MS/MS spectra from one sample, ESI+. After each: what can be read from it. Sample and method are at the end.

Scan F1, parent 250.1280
strong (>30%): 100.075 [C5H10NO+] 142.085 [C7H12NO2+] 186.112 [C9H16NO3+ loss of CH2O2 + H2O] 196.096 [C10H14NO3+ loss of 3 H2O] 214.107 [C10H16NO4+ loss of 2 H2O] 232.117 [C10H18NO5+ loss of H2O]
medium (5-30%): 84.080 [C5H10N+] 97.028 [C5H5O2+] 101.058 [C5H9O2+] 112.075 [C6H10NO+] 130.086 [C6H12NO2+] 132.064 [C5H10NO3+] 136.074 [C8H10NO+] 150.091 [C9H12NO+] 154.084 [C8H12NO2+ loss of C2H8O4] 166.085 [C9H12NO2+ loss of CH8O4] 168.100 [C9H14NO2+ loss of CH6O4] 178.085 [C10H12NO2+ loss of H8O4]
Identity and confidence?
C10H20NO6+; most likely C10H19NO6 as [M+H]+. No structure assigned. Confidence 0.99. Observed at 17 s.
Chance of each structure for C10H19NO6 [M+H]+: O=C(O)CCCCNCC1(O)OCC(O)C1O: 15% | O=C(O)CCCCNCC(=O)C(O)C(O)CO (in silico): 8% | something else: 77%

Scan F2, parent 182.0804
strong (>30%): 91.054 [C7H7+ benzyl/tropylium] 95.048 [C6H7O+ from *c1ccc(O)cc1] 119.048 [C8H7O+ loss of CH5NO2] 123.043 [C7H7O2+ loss of C2H5NO] 136.075 [C8H10NO+ tyrosine immonium]
medium (5-30%): 77.038 [C6H5+ phenyl] 92.057 107.049 [C7H7O+ hydroxybenzyl] 118.064 147.042 [C9H7O2+ loss of H2O + NH3]
weak (<5%): 65.038 96.050 103.053 105.044 109.064 [C7H9O+ from *Cc1ccc(O)cc1] 120.051 137.078
What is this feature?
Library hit: Tyrosine; C9H11NO3; [M+H]+; O=C(O)C(N)Cc1ccc(O)cc1. Belongs to Organic acids and derivatives > Carboxylic acids and derivatives. Observed at 20 s.

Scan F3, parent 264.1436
strong (>30%): 131.057 200.127 [C10H18NO3+ loss of CH2O2 + H2O]
medium (5-30%): 84.080 [C5H10N+] 86.095 [C5H12N+] 87.029 88.038 [C3H6NO2+] 110.069 114.053 120.080 [C8H10N+] 126.053 [C6H8NO2+] 128.106 [C7H14NO+] 144.062 182.118 [C10H16NO2+ loss of CH6O4] 190.071 [C7H12NO5+ loss of C4H10O] 204.098 221.122 228.122 [C11H18NO4+ loss of 2 H2O] 246.123
What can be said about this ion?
C11H22NO6+; most likely C11H21NO6 as [M+H]+. No structure assigned. Likely class: Carboxylic acids and derivatives. Confidence 0.92. Observed at 26 s.
Chance of each structure for C11H21NO6 [M+H]+: CC(C)CC(NCC(=O)C(O)C(O)CO)C(=O)O: 19% | CC(C)CC(NCC1(O)OCC(O)C1O)C(=O)O (in silico): 16% | something else: 65%

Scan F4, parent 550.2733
strong (>30%): 126.054 [C6H8NO2+] 200.138 [C9H18N3O2+] 228.133 [C10H18N3O3+]
medium (5-30%): 84.044 [C4H6NO+] 86.096 [C5H12N+] 138.054 [C7H8NO2+] 155.116 [C8H15N2O+] 183.113 [C9H15N2O2+] 201.143 204.085 229.136 243.136 [C16H19O2+] 271.130 313.137 [C14H21N2O6+] 329.182 [C19H25N2O3+] 347.195 [C19H27N2O4+]
weak (<5%): 120.064 [C4H10NO3+] 403.216
Annotation?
C22H40N5O11+; most likely C22H39N5O11 as [M+H]+. No structure assigned. Confidence 0.99. Observed at 32 s.
Chance of each structure for C22H39N5O11 [M+H]+: CC(=O)NC1C(OC(C)C(NC(=O)C(CC(C)C)NC(=O)C(N)CC(N)=O)C(=O)O)OC(CO)C(O)C1O (in silico): 7% | CC(=O)NC1C(NC(=O)CC(N)C(=O)NC(CC(C)C)C(=O)NC(C(=O)O)C(C)O)OC(CO)C(O)C1O (in silico): 7% | CCC(C)C(NC(=O)C(N)CC(N)=O)C(=O)NC(C(=O)O)C(C)OC1OC(CO)C(O)C(O)C1NC(C)=O (in silico): 3% | something else: 83%

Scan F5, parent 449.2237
strong (>30%): 126.055 [C6H8NO2+] 141.101 [C7H13N2O+] 166.086 [C9H12NO2+] 187.106 [C8H15N2O3+] 212.091 [C10H14NO4+]
medium (5-30%): 84.045 [C4H6NO+] 86.096 [C5H12N+] 110.024 [C5H4NO2+] 127.057 132.100 138.054 [C7H8NO2+] 144.063 168.064 [C8H10NO3+] 186.078 200.140 204.085 [C8H14NO5+] 229.117 [C10H17N2O4+] 246.145
Best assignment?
C18H33N4O9+; most likely C18H32N4O9 as [M+H]+. No structure assigned. Confidence 0.98. Observed at 35 s.
Chance of each structure for C18H32N4O9 [M+H]+: CC(=O)NC1C(NC(=O)CC(N)C(=O)NC(CC(C)C)C(=O)O)OC(CO)C(O)C1O (in silico): 12% | CCC(C)C(NC(=O)C(N)CC(=O)NC1OC(CO)C(O)C(O)C1NC(C)=O)C(=O)O (in silico): 5% | something else: 83%

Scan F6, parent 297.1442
strong (>30%): 126.055 [C6H8NO2+] 192.101 [C11H14NO2+] 210.112 [C11H16NO3+ loss of C3H5NO2] 297.144 [C14H21N2O5+ (precursor)]
medium (5-30%): 84.080 [C5H10N+] 107.048 [C7H7O+] 138.055 [C7H8NO2+] 164.069 [C9H10NO2+] 175.037 187.108 [C8H15N2O3+] 193.104 194.115 [C11H16NO2+] 234.110 [C13H16NO3+ loss of CH5NO2] 253.155 [C13H21N2O3+ loss of CO2] 255.133 [C12H19N2O4+ loss of C2H2O]
weak (<5%): 110.073 120.080 [C8H10N+] 152.073
Identity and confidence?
C14H21N2O5+; most likely C14H20N2O5 as [M+H]+. No structure assigned. Likely class: Carboxylic acids and derivatives. Confidence 0.94. Observed at 41 s.
Chance of each structure for C14H20N2O5 [M+H]+: CC(=O)NC(CCCCn1cc(O)c(=O)cc1C)C(=O)O (in silico): 7% | CC(=O)NC(CCCCn1ccc(=O)c(O)c1C)C(=O)O (in silico): 5% | CC(=O)NC(CCCCNCC(=O)c1ccco1)C(=O)O (in silico): 4% | something else: 84%

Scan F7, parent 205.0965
strong (>30%): 118.064 [C8H8N+ from *c1c[nH]c2ccccc12] 143.072 [C10H9N+•] 144.079 [C10H10N+ loss of CH3NO2] 146.059 [C9H8NO+ loss of C2H5NO]
medium (5-30%): 91.054 [C7H7+] 115.053 [C9H7+ loss of C2H6N2O2] 117.057 [C8H7N+•] 119.068 130.064 [C9H8N+ indolylmethyl (quinolinium)] 132.080 [C9H10N+ from *Cc1c[nH]c2ccccc12] 142.064 [C10H8N+ loss of CH5NO2] 147.062 159.091 [C10H11N2+ tryptophan immonium] 170.059 [C11H8NO+ loss of H2O + NH3] 188.069 [C11H10NO2+ loss of NH3]
weak (<5%): 145.082 155.060 160.077
What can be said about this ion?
Neutral formula C11H12N2O2 ([M+H]+); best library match Tryptophan, SMILES NC(Cc1c[nH]c2ccccc12)C(=O)O. Compound class: Indoles and derivatives. Observed at 55 s.

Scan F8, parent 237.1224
strong (>30%): 120.080 [C8H10N+]
medium (5-30%): 103.056 121.083 166.085 [C9H12NO2+ loss of C3H5NO]
weak (<5%): 107.049 131.052
What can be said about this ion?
C12H17N2O3+; most likely C12H16N2O3 as [M+H]+. No structure assigned. Likely class: Carboxylic acids and derivatives. Confidence 0.98. Observed at 55 s.
Chance of each structure for C12H16N2O3 [M+H]+: 2-(ethylcarbamoylamino)-3-phenylpropanoic acid, CCNC(=O)NC(Cc1ccccc1)C(=O)O: 14% | Ala-phe, CC(N)C(=O)NC(Cc1ccccc1)C(=O)O: 11% | beta-Ala-Phe, NCCC(=O)NC(Cc1ccccc1)C(=O)O: 5% | something else: 70%

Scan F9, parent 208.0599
strong (>30%): 144.044 [C9H6NO+ loss of CH2O2 + H2O] 162.054 [C9H8NO2+ loss of CH2O2]
medium (5-30%): 116.049 [C8H6N+ loss of C2H4O4] 134.059 [C8H8NO+ loss of C2H2O3] 148.038 [C8H6NO2+ loss of C2H4O2] 163.056
weak (<5%): 92.049 145.049
What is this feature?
C10H10NO4+; most likely C10H9NO4 as [M+H]+. No structure assigned. Likely class: Indoles and derivatives. Confidence 1.00. Observed at 92 s.
Chance of each structure for C10H9NO4 [M+H]+: 2-(7-hydroxy-2-oxo-1,3-dihydroindol-3-yl)acetic acid, O=C(O)CC1C(=O)Nc2c(O)cccc21: 14% | 2-(6-hydroxy-2-oxo-1,3-dihydroindol-3-yl)acetic acid, O=C(O)CC1C(=O)Nc2cc(O)ccc21: 5% | 2-(5-hydroxy-2-oxo-1,3-dihydroindol-3-yl)acetic acid, O=C(O)CC1C(=O)Nc2ccc(O)cc21 (in silico): 3% | something else: 78%

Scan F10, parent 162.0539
strong (>30%): 89.038 [C7H5+ loss of C2H3NO2] 116.049 [C8H6N+ loss of CH2O2] 144.043 [C9H6NO+ loss of H2O]
medium (5-30%): 106.065 [C7H8N+ loss of C2O2] 107.048 [C7H7O+ loss of C2HNO] 117.054 133.052 134.059 [C8H8NO+ loss of CO] 162.055 [C9H8NO2+ (precursor)]
weak (<5%): 79.052 90.042 91.054 92.049 104.051 117.035 119.015 126.030 145.044
What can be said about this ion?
Composition C9H8NO2+; not identified further. Likely class: Quinolines and derivatives. Confidence 1.00. Observed at 92 s.

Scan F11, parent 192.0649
strong (>30%): 128.049 [C9H6N+ loss of CH2O2 + H2O] 146.059 [C9H8NO+ loss of CH2O2]
medium (5-30%): 118.065 [C8H8N+ loss of C2H2O3] 129.052 132.044 [C8H6NO+ from *C1C(=O)Nc2ccccc21] 147.062
weak (<5%): 104.049 [C7H6N+ loss of C3H4O3] 107.048 135.044
What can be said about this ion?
C10H9NO3, seen as [M+H]+. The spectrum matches (2-oxo-2,3-dihydro-1H-indol-3-yl)acetic acid, c1cccc2c1NC(=O)C2CC(=O)O (MSI level 2). Belongs to Organoheterocyclic compounds > Indoles and derivatives. Observed at 149 s.

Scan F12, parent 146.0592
strong (>30%): 128.048 [C9H6N+ loss of H2O]
medium (5-30%): 75.023 91.053 [C7H7+ loss of C2HNO] 101.039 [C8H5+ loss of CH3NO] 117.056 [C8H7N+•] 118.062 129.048 146.060 [C9H8NO+ (precursor)]
weak (<5%): 92.058 119.047
What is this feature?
Composition C9H8NO+; not identified further. Likely class: Isoquinolines and derivatives. Possibly formed in the source. Confidence 1.00. Observed at 151 s.

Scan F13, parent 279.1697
strong (>30%): 86.095 [C5H12N+] 120.079 [C8H10N+]
medium (5-30%): 69.068 [C5H9+] 70.065 [C4H8N+] 87.098 91.054 130.068 132.080 [C9H10N+] 149.060 159.090 [C10H11N2+] 166.085 [C9H12NO2+]
weak (<5%): 121.083 178.063
What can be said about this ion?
C15H22N2O3, [M+H]+: H-Leu-Phe-OH or an isomer (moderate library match). CC(C)CC(N)C(=O)NC(Cc1ccccc1)C(=O)O. Belongs to Organic acids and derivatives / Carboxylic acids and derivatives. Observed at 169 s.

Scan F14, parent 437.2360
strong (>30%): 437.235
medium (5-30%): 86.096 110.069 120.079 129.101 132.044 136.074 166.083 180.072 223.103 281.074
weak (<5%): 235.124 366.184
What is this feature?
No confident match or formula. Observed at 179 s.

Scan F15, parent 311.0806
strong (>30%): 108.044 [C6H6NO+] 156.010 [C6H6NO2S+] 156.076 [C6H10N3O2+]
medium (5-30%): 92.049 [C6H6N+] 127.048 154.061 [C6H8N3O2+] 155.066 157.080 173.057 218.022 [C6H8N3O4S+ loss of C6H7N] 245.103 [C12H13N4O2+ loss of H2O2S] 311.081 [C12H15N4O4S+ (precursor)]
weak (<5%): 93.052 140.045 141.054 [C7H9O3+] 157.047 230.077 246.106
Which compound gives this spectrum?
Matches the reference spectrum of Sulfadimethoxine. Formula C12H14N4O4S, ion [M+H]+, structure COc1cc(NS(=O)(=O)c2ccc(N)cc2)nc(OC)n1. The isomer Sulfadoxine (COc1ncnc(NS(=O)(=O)c2ccc(N)cc2)c1OC) fits about as well. Belongs to Benzenoids > Benzene and substituted derivatives. Observed at 230 s.

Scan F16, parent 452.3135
strong (>30%): 110.071 [C5H8N3+] 452.312 [C24H42N3O5+ (precursor)]
medium (5-30%): 156.076 [C6H10N3O2+] 406.306 [C23H40N3O3+ loss of CH2O2] 407.309
weak (<5%): 93.045 [C5H5N2+] 95.059 [C5H7N2+] 111.073 112.086 [C5H10N3+] 113.069 133.099 137.059 157.080 388.295 408.317 409.323 434.302 [C24H40N3O4+ loss of H2O] 450.294
Identity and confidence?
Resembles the [M+H]+ spectrum of FA 18:2 amide of histidine (m/z 418.3064); the precursor differs by +H2O2. So [M+H]+ of C24H41N3O5. Reads as two hydroxyls across a double bond. Treat the relationship as a lead only. Observed at 255 s.

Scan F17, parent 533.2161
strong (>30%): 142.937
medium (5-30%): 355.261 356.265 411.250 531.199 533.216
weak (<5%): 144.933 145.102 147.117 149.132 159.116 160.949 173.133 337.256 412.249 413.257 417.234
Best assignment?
No annotation. Observed at 267 s.

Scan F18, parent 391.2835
strong (>30%): 145.100 [C11H13+] 159.116 [C12H15+] 355.263 [C24H35O2+ loss of 2 H2O] 356.267
medium (5-30%): 107.084 [C8H11+] 119.083 133.099 147.115 161.133 175.147 [C13H19+] 185.135 201.162 [C15H21+] 213.164 [C16H21+] 245.152 [C16H21O2+] 247.170 309.257 [C23H33+ loss of CH6O4] 319.237 337.247
What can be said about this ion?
Composition C24H39O4+; not identified further. Likely class: Steroids and steroid derivatives. Confidence 1.00. Observed at 274 s.

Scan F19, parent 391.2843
strong (>30%): 147.116 [C11H15+] 159.116 [C12H15+] 161.132 [C12H17+] 355.262 [C24H35O2+ loss of 2 H2O]
medium (5-30%): 119.084 [C9H11+] 131.084 [C10H11+] 133.101 [C10H13+] 135.117 [C10H15+] 145.100 [C11H13+] 149.132 [C11H17+] 173.132 [C13H17+] 175.146 [C13H19+] 177.126 [C12H17O+] 193.121 [C12H17O2+] 199.148 [C15H19+] 213.163 [C16H21+] 337.251 [C24H33O+ loss of 3 H2O] 356.265
What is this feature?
C24H39O4+; most likely C24H38O4 as [M+H]+. No structure assigned. Likely class: Steroids and steroid derivatives. Confidence 0.81. Observed at 286 s.
Chance of each structure: CC(CCC(=O)O)C1CCC2C3CC(=O)C4CC(O)CCC4(C)C3CCC12C as [M+H]+: 16% | 3beta,7beta-Dihydroxychol-5-en-24-oic Acid, CC(CCC(=O)O)C1CCC2C3C(O)C=C4CC(O)CCC4(C)C3CCC12C as [M+H]+: 6% | Muricholic acid, CC(CCC(=O)O)C1CCC2C3C(O)C(O)C4CC(O)CCC4(C)C3CCC12C as [M+H-H2O]+: 4% | 12alpha-hydroxy-3-oxo-5beta-cholan-24-oate, CC(CCC(=O)O)C1CCC2C3CCC4CC(=O)CCC4(C)C3CC(O)C12C as [M+H]+: 4% | something else: 70%

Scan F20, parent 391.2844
strong (>30%): 105.069 [C8H9+] 133.102 159.116 [C12H15+] 355.262 [C24H35O2+ loss of 2 H2O] 356.266
medium (5-30%): 95.084 [C7H11+] 119.085 [C9H11+] 121.100 [C9H13+] 135.116 [C10H15+] 145.100 [C11H13+] 147.116 [C11H15+] 161.132 [C12H17+] 173.130 [C13H17+] 175.150 199.145 227.177 [C17H23+] 337.254 373.274 [C24H37O3+ loss of H2O]
Best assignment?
C24H39O4+; most likely C24H38O4 as [M+H]+. No structure assigned. Likely class: Steroids and steroid derivatives. Confidence 0.80. Observed at 297 s.
Chance of each structure for C24H38O4 [M+H]+: CC(CCC(=O)O)C1CCC2C3CC(=O)C4CC(O)CCC4(C)C3CCC12C: 9% | 3beta,7beta-Dihydroxychol-5-en-24-oic Acid, CC(CCC(=O)O)C1CCC2C3C(O)C=C4CC(O)CCC4(C)C3CCC12C: 5% | something else: 86%

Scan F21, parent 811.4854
strong (>30%): 145.049 [C6H9O4+] 205.070 [C8H13O6+] 439.357 [C30H47O2+] 457.366 [C30H49O3+]
medium (5-30%): 85.027 [C4H5O2+] 97.028 [C5H5O2+] 109.027 [C6H5O2+] 127.038 [C6H7O3+] 187.059 [C8H11O5+] 189.163 [C14H21+] 201.163 [C15H21+] 206.073 207.174 [C14H23O+] 219.173 [C15H23O+] 421.346 [C30H45O+] 422.349 440.360 458.372
Best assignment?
C43H71O14+; most likely C43H70O14 as [M+H]+. No structure assigned. Likely class: Prenol lipids. Confidence 0.94. Observed at 325 s.

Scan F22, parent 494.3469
strong (>30%): 85.027 [C4H5O2+] 123.042 [C7H7O2+] 333.242 [C21H33O3+] 494.348 [C28H48NO6+ (precursor)]
medium (5-30%): 109.101 [C8H13+] 124.047 144.100 [C7H14NO2+] 161.132 [C12H17+] 163.075 [C10H11O2+] 165.092 305.248 334.244 351.250 [C21H35O4+] 435.272 [C25H39O6+ loss of C3H9N]
weak (<5%): 95.081 306.246 315.232 [C21H31O2+] 436.280
What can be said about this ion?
CAR 21:4;O2, C28H47NO6, [M+H]+; acylcarnitine by its class-specific fragments. Observed at 328 s.

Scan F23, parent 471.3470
strong (>30%): 95.085 [C7H11+] 107.085 [C8H11+] 109.101 [C8H13+] 121.100 [C9H13+] 133.100 [C10H13+] 135.116 [C10H15+] 145.100 [C11H13+] 147.117 [C11H15+] 149.132 [C11H17+] 159.117 [C12H15+] 161.131 [C12H17+] 163.147 [C12H19+] 173.132 [C13H17+] 175.148 [C13H19+] 187.147 [C14H19+] 189.164 203.179 [C15H23+] 259.167 [C17H23O2+]
Annotation?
C30H47O4+; most likely C30H46O4 as [M+H]+. No structure assigned. Confidence 0.78. Observed at 335 s.

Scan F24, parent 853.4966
strong (>30%): 109.028 [C6H5O2+] 127.038 [C6H7O3+] 187.059 [C8H11O5+] 247.080 [C10H15O7+]
medium (5-30%): 97.027 [C5H5O2+] 169.050 188.064 229.070 [C10H13O6+] 241.069 [C11H13O6+] 248.081 421.349 [C23H49O6+] 439.360 440.360 457.369
weak (<5%): 223.061 289.091 379.123 [C15H23O11+] 458.372
Annotation?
C45H73O15+; most likely C45H72O15 as [M+H]+. No structure assigned. Confidence 0.91. Observed at 351 s.

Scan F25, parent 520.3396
strong (>30%): 184.072 [C5H15NO4P+]
medium (5-30%): 86.096 [C5H12N+] 104.106 [C5H14NO+] 124.999 [C2H6O4P+] 185.076 520.341 [C26H51NO7P+ (precursor)]
weak (<5%): 105.109 258.111 337.274 502.328
Annotation?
[M+H]+ of LPC 18:2, C26H50NO7P (rule-based lipid annotation). Observed at 379 s.

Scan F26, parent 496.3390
strong (>30%): 184.072 [C5H15NO4P+]
medium (5-30%): 86.096 [C5H12N+] 104.106 [C5H14NO+] 124.999 [C2H6O4P+] 185.077 313.273 [C19H37O3+] 496.338 [C24H51NO7P+ (precursor)]
weak (<5%): 105.109 166.061 258.108 478.331
Identity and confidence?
lysophosphatidylcholine; LPC 16:0; C24H50NO7P; [M+H]+. Observed at 392 s.

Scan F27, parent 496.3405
strong (>30%): 184.072 [C5H15NO4P+]
medium (5-30%): 86.096 [C5H12N+] 98.983 [H4O4P+] 104.107 [C5H14NO+] 124.998 [C2H6O4P+] 155.010 [C3H8O5P+] 185.078 189.161 313.269 496.339 [C24H51NO7P+ (precursor)]
weak (<5%): 109.104 161.131 [C12H17+] 187.145
What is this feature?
Level 3: LPC 16:0 | C24H50NO7P | [M+H]+. Branching and the place of the chain on the backbone are not determined. Observed at 393 s.

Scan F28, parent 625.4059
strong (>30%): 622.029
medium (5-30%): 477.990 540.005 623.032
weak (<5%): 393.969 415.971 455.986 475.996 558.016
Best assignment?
Unassigned. Observed at 412 s.

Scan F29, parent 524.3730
strong (>30%): 184.073 [C5H15NO4P+]
medium (5-30%): 86.094 104.107 [C5H14NO+] 124.999 [C2H6O4P+] 185.075 258.113 506.355 [C26H53NO6P+ loss of H2O] 524.375
weak (<5%): 128.954
Which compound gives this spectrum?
[M+H]+ of LPC 18:0, C26H54NO7P (rule-based lipid annotation). Observed at 431 s.

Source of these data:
Sample origin: Mus musculus
Acquired on: maXis
Study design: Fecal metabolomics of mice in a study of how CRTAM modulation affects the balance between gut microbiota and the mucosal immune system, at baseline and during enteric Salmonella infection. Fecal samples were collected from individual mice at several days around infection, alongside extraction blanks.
Sample: time: day 11; method: C18 reverse phase, positive ESI, Bruker maXis Impact; extract: 50% methanol; sex: female; material: feces; treatment: Salmonella infection; health: unhealthy (Salmonella infected)
Data set: SEED - Mouse Fecal Samples
